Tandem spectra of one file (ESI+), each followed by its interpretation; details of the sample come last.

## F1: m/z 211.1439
211.144 (10000) = C11H19N2O2+ (precursor); 70.065 (7041) = C4H8N+; 86.096 (4087) = C5H12N+; 98.060 (1970) = C5H8NO+; 193.973 (1304); 72.081 (1028); 84.081 (1021); 183.149 (1008) = C10H19N2O+; 138.128 (915) = C9H16N+; 114.091 (833) = C6H12NO+; 81.070 (831); 95.085 (688); 84.044 (599); 67.054 (572); 120.081 (503); 55.055 (500); 183.112 (493); 69.070 (451); 91.054 (417); 72.044 (415) = C3H6NO+; 81.033 (374); 93.070 (329); 154.073 (314)
Result: Level 3: C11H18N2O2 | [M+H]+ | Cyclo(proline-leucine) or isomer | CC(C)CC1NC(=O)C2CCCN2C1=O. Compound class: Organic acids and derivatives > Carboxylic acids and derivatives. RT 1.0 min.

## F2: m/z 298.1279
280.118 (10000) = C14H18NO5+; 234.112 (6602) = C13H16NO3+; 120.081 (6016) = C8H10N+; 262.107 (5806) = C14H16NO4+; 84.081 (5034) = C5H10N+; 70.065 (4622) = C4H8N+; 166.073 (3760); 136.062 (3689); 91.054 (2749) = C7H7+; 132.081 (2378) = C9H10N+; 84.044 (2225) = C4H6NO+; 248.245 (2141); 129.102 (2114); 69.070 (2081) = C5H9+; 130.065 (1688) = C9H8N+; 95.085 (1578) = C7H11+; 67.054 (1561) = C5H7+; 83.085 (1504) = C6H11+; 55.055 (1493) = C4H7+; 87.031 (1339); 144.081 (1331) = C10H10N+; 266.256 (1284); 156.081 (1281) = C11H10N+; 131.058 (1245); 81.070 (1243) = C6H9+; 72.081 (1212) = C4H10N+; 110.071 (1198); 216.102 (1082) = C13H14NO2+
Result: C14H20NO6+; most likely C14H19NO6 as [M+H]+. No structure assigned. Confidence 0.91. RT 1.0 min.
Possible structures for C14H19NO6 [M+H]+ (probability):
O=C(O)C(Cc1ccccc1)NCC(=O)C(O)C(O)CO 6%
NC(Cc1ccccc1)C(=O)C(=O)C(O)C(O)C(O)CO 4%
O=C(O)C(Cc1ccccc1)NCC1(O)OCC(O)C1O 3%
not listed 87%

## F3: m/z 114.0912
114.091 (10000) = C6H12NO+ (precursor); 68.049 (3357) = C4H6N+; 72.937 (2441); 69.070 (1584) = C5H9+; 86.071 (1175); 79.054 (1058) = C6H7+; 96.081 (832) = C6H10N+; 86.060 (658) = C4H8NO+; 90.948 (638); 72.044 (467) = C3H6NO+; 97.011 (374); 71.032 (350); 97.065 (295) = C6H9O+; 86.011 (279); 96.044 (271); 72.081 (262) = C4H10N+; 58.065 (221) = C3H8N+; 69.033 (212) = C4H5O+; 104.081 (192); 70.029 (177) = C3H4NO+; 55.054 (167) = C4H7+; 70.037 (165); 86.096 (141) = C5H12N+
Result: Composition C6H12NO+; not identified further. Possibly formed in the source. Confidence 1.00. RT 1.0 min.

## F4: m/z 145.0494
99.044 (10000) = C5H7O2+; 71.049 (3677) = C4H7O+; 127.039 (2098) = C6H7O3+; 145.050 (1479) = C6H9O4+ (precursor); 53.039 (987) = C4H5+; 81.033 (971) = C5H5O+; 85.028 (568) = C4H5O2+; 55.018 (562) = C3H3O+; 57.034 (544) = C3H5O+; 122.019 (487); 99.100 (445); 121.966 (420)
Result: Composition C6H9O4+; not identified further. Confidence 1.00. RT 1.0 min.

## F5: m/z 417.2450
417.245 (10000) = C17H33N6O6+ (precursor); 86.096 (9126) = C5H12N+; 70.065 (3508) = C4H8N+; 175.119 (1907) = C6H15N4O2+; 116.071 (975) = C5H10NO2+; 158.092 (872) = C6H12N3O2+; 60.045 (840) = C2H6NO+; 69.070 (706) = C5H9+; 60.056 (704); 72.081 (566) = C4H10N+; 156.113 (532) = C7H14N3O+; 271.176 (442) = C12H23N4O3+; 231.097 (420) = C9H15N2O5+; 84.081 (418) = C5H10N+; 115.086 (392) = C5H11N2O+
Result: C17H33N6O6+; most likely C17H32N6O6 as [M+H]+. No structure assigned. Class: Polypeptides. Confidence 1.00. RT 1.1 min.

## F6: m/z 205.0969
188.070 (10000) = C11H10NO2+; 146.060 (9248) = C9H8NO+; 118.065 (3694) = C8H8N+ (piece *c1c[nH]c2ccccc12); 144.081 (2036) = C10H10N+; 132.081 (1038) = C9H10N+ (piece *Cc1c[nH]c2ccccc12); 159.091 (1027) = C10H11N2+ tryptophan immonium; 170.060 (732) = C11H8NO+; 143.073 (513); 142.065 (437) = C10H8N+
Result: Putatively Tryptophan (C11H12N2O2, [M+H]+): NC(Cc1c[nH]c2ccccc12)C(=O)O. (Organoheterocyclic compounds > Indoles and derivatives). RT 1.1 min.

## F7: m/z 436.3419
149.023 (10000) = C8H5O3+; 70.065 (2020); 57.070 (1749) = C4H9+; 71.086 (1473) = C5H11+; 120.081 (1237); 86.096 (635); 167.034 (586) = C8H7O4+
Result: Composition C26H46NO4+; not identified further. Class: Benzene and substituted derivatives. Confidence 0.99. RT 1.1 min.

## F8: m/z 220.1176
90.055 (10000) = C3H8NO2+; 220.118 (4985) = C9H18NO5+ (precursor); 202.107 (3188) = C9H16NO4+; 184.097 (2140) = C9H14NO3+; 124.076 (1611) = C7H10NO+; 116.034 (1437) = C4H6NO3+ (piece *C(=O)NCCC(=O)O); 98.023 (1164) = C4H4NO2+; 85.065 (1119) = C5H9O+; 72.044 (1108) = C3H6NO+; 70.029 (784) = C3H4NO+; 142.086 (699) = C7H12NO2+; 57.070 (684) = C4H9+; 95.049 (659) = C6H7O+; 67.054 (587) = C5H7+; 69.070 (570) = C5H9+; 103.075 (549) = C5H11O2+ (piece *C(O)C(C)(C)CO); 86.096 (494) = C5H12N+; 59.049 (447) = C3H7O+
Result: pantothenic acid, C9H17NO5, [M+H]+, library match (level 2). SMILES CC(C)(CO)C(O)C(=O)NCCC(=O)O A positional isomer or stereoisomer could give the same spectrum. Compound class: Organic oxygen compounds > Organooxygen compounds. RT 1.1 min.

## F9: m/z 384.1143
252.072 (10000) = C9H10N5O4+ (piece *n1cnc2c(NC(CC(=O)O)C(=O)O)ncnc21); 162.077 (3416) = C7H8N5+; 384.114 (2964) = C14H18N5O8+ (precursor); 136.062 (1926) = C5H6N5+ protonated adenine; 192.051 (1586) = C7H6N5O2+; 188.056 (1366) = C8H6N5O+; 234.062 (1149) = C9H8N5O3+; 148.061 (678) = C6H6N5+; 206.066 (650)
Result: C14H17N5O8, seen as [M+H]+. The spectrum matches S-N6-succinyladenosine, O=C(O)CC(Nc1ncnc2c1ncn2C1OC(CO)C(O)C1O)C(=O)O (MSI level 2). Class: Nucleosides, nucleotides, and analogues / Purine nucleosides. RT 1.1 min.

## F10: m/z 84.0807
84.081 (10000) = C5H10N+ (precursor); 56.050 (5113) = C3H6N+; 55.055 (252) = C4H7+; 67.054 (221) = C5H7+
Result: Composition C5H10N+; not identified further. Confidence 1.00. RT 1.1 min.

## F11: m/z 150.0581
56.050 (10000) = C3H6N+; 104.053 (7148) = C4H10NS+; 133.032 (5283) = C5H9O2S+; 61.011 (5112) = C2H5S+; 102.055 (2537) = C4H8NO2+; 105.070 (2292); 150.056 (1223); 87.026 (1111) = C4H7S+; 122.019 (1097); 74.024 (681) = C2H4NO2+; 74.060 (606) = C3H8NO+; 90.903 (589); 132.003 (555); 99.003 (427); 131.930 (415)
Result: Putatively Methionine (C5H11NO2S, [M+H]+): CSCCC(N)C(=O)O. Compound class: Organic acids and derivatives / Carboxylic acids and derivatives. RT 1.1 min.

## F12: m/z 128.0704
82.065 (10000) = C5H8N+; 128.070 (4890) = C6H10NO2+ (precursor); 55.054 (1956) = C4H7+; 57.045 (1421); 100.076 (1289) = C5H10NO+; 86.060 (713) = C4H8NO+
Result: Composition C6H10NO2+; not identified further. Confidence 1.00. RT 1.2 min.

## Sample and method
Organism: Mus musculus
Mass spectrometer: Q Exactive
Sample metadata: setting: ileum; time: 89 days post infection; health: healthy; method: C8 reverse phase, positive mode, Q Exactive ddMS2; treatment: uninfected control; material: small intestine tissue; distance from anus: 10 cm
Data set: Mice GIMap Small-Intestine Positive
